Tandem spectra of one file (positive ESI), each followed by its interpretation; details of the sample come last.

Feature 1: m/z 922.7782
Short (below 8%) at m/z 894.7541 [C57H100NO6+ loss of C2H4], 877.7271 [C57H97O6+ loss of C2H7N], 613.4785, 605.5457 [C39H73O4+], 577.5156 [C37H69O4+], 575.5005.
Medium (8-33%) at m/z 909.7560, 895.7344, 603.5300 [C39H71O4+], 599.4979, 597.4857 [C39H65O4+].
Tall (above 33% of base peak) at m/z 922.7789 [C59H104NO6+ precursor], 912.7633, 601.5163 [C39H69O4+].
Annotation: Level 3: TG 56:7 | C59H100O6 | [M+NH4]+. Sum composition; the individual chains are not resolved. It comes off at 9.9 min.

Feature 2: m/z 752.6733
Short (below 8%) at m/z 467.4045, 279.1575 [C16H23O4+].
Medium (8-33%) at m/z 563.4993 [C36H67O4+ loss of C10H23NO2], 535.4705 [C34H63O4+], 507.4357, 495.4351, 493.4210, 492.4034, 479.4049, 453.3914 [C28H53O4+], 391.2829 [C24H39O4+], 149.0229 [C8H5O3+].
Tall (above 33% of base peak) at m/z 752.6696 [C46H90NO6+ precursor], 478.3836.
Annotation: triacylglycerol; TG 43:1; C46H86O6; [M+NH4]+. It comes off at 9.8 min.

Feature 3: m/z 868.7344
Short (below 8%) at m/z 836.7584, 833.6953 [C55H93O5+ loss of H2O + NH3], 824.6735 [C52H90NO6+ loss of C3H8], 595.4681 [C39H63O4+], 575.5001 [C37H67O4+], 569.4526 [C37H61O4+], 547.4686 [C35H63O4+], 261.2200 [C18H29O+].
Medium (8-33%) at m/z 851.7062 [C55H95O6+ loss of NH3], 599.4993 [C39H67O4+], 597.4836 [C39H65O4+].
Tall (above 33% of base peak) at m/z 868.7301 [C55H98NO6+ precursor], 573.4836 [C37H65O4+], 571.4686 [C37H63O4+].
Annotation: triacylglycerol; TG 52:6; C55H94O6; [M+NH4]+. It comes off at 9.9 min.

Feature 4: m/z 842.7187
Short (below 8%) at m/z 828.6953, 816.7032 [C51H94NO6+ loss of C2H2], 807.6817 [C53H91O5+ loss of H2O + NH3], 573.4849 [C37H65O4+], 543.4387 [C35H59O4+], 519.4388 [C33H59O4+], 261.2213 [C18H29O+].
Medium (8-33%) at m/z 825.6933 [C53H93O6+ loss of NH3], 599.5002 [C39H67O4+], 597.4845 [C39H65O4+], 571.4695 [C37H63O4+], 547.4697 [C35H63O4+], 545.4541 [C35H61O4+].
Tall (above 33% of base peak) at m/z 842.7163 [C53H96NO6+ precursor].
Annotation: Level 3: TG 50:5 | C53H92O6 | [M+NH4]+. Only the total of carbons and double bonds is known. It comes off at 9.8 min.

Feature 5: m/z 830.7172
Short (below 8%) at m/z 813.6900, 801.6869, 559.4701 [C36H63O4+].
Medium (8-33%) at m/z 575.4986, 545.4525 [C35H61O4+], 535.4686 [C34H63O4+], 533.4532 [C34H61O4+].
Tall (above 33% of base peak) at m/z 830.7170 [C52H96NO6+ precursor], 818.7177, 601.5151 [C39H69O4+], 573.4835 [C37H65O4+], 547.4694 [C35H63O4+], 521.4531 [C33H61O4+], 519.4385 [C33H59O4+].
Annotation: The ion is C52H96NO6+. It comes off at 9.9 min.

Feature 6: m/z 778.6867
Short (below 8%) at m/z 743.6208, 577.5154 [C37H69O4+], 575.4959, 507.4373 [C32H59O4+], 505.4217 [C32H57O4+], 493.4211, 453.3906 [C28H53O4+].
Medium (8-33%) at m/z 561.4824, 519.4360, 481.4229 [C30H57O4+], 479.4075 [C30H55O4+], 478.3875 [C29H52NO4+].
Tall (above 33% of base peak) at m/z 778.6869 [C48H92NO6+ precursor], 752.6738 [C46H90NO6+ loss of C2H2].
Annotation: The ion is C48H92NO6+. Class: Glycerolipids. It comes off at 9.8 min.

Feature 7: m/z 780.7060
Short (below 8%) at m/z 591.5303 [C38H71O4+ loss of C10H23NO2], 577.5142, 549.4830, 537.4847 [C34H65O4+], 523.4717 [C33H63O4+], 493.4222 [C31H57O4+].
Medium (8-33%) at m/z 563.4984, 535.4682 [C34H63O4+], 521.4542 [C33H61O4+], 509.4511, 507.4385 [C32H59O4+], 495.4380 [C31H59O4+], 481.4217 [C30H57O4+].
Tall (above 33% of base peak) at m/z 780.7021 [C48H94NO6+ precursor].
Annotation: Lipid: TG 45:1 (C48H90O6, [M+NH4]+). Only the total of carbons and double bonds is known. It comes off at 10.0 min.

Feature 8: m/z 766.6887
Short (below 8%) at m/z 764.2250, 749.6583, 551.4982, 465.3903, 265.2520.
Medium (8-33%) at m/z 745.6255, 523.4694 [C33H63O4+], 495.4379 [C31H59O4+].
Tall (above 33% of base peak) at m/z 766.6843 [C47H92NO6+ precursor], 577.5151 [C37H69O4+ loss of C10H23NO2], 549.4835 [C35H65O4+], 521.4528 [C33H61O4+], 493.4218 [C31H57O4+], 467.4063 [C29H55O4+].
Annotation: triacylglycerol; TG 44:1; C47H88O6; [M+NH4]+. It comes off at 9.8 min.

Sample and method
Sample metadata: run type: pooled QC
Study: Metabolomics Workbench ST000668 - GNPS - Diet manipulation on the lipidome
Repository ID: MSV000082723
